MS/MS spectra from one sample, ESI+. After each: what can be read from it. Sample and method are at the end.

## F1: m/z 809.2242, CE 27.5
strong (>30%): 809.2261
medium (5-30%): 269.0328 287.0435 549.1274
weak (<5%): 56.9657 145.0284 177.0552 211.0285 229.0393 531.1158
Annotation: Unassigned.

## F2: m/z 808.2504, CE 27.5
strong (>30%): 181.0494 [C9H9O4+]
medium (5-30%): 85.0290 [C4H5O2+] 199.0599 [C9H11O5+] 325.0912 [C15H17O8+] 343.1022 [C15H19O9+]
weak (<5%): 81.0341 109.0287 127.0390 140.0466 171.0652 [C8H11O4+]
Annotation: Likely formula C33H42O22 ([M+NH4]+, ion C33H46NO22+). Class: Tannins.

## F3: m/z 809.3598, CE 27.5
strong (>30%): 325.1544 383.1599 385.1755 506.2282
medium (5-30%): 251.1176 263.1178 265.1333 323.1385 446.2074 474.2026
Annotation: Unassigned.

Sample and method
Study organism: Leonurus japonicus
Mass spectrometer: Q Exactive
Study: Reference metabolome of Leonurus japonicus, several tissues, redundant spectra removed
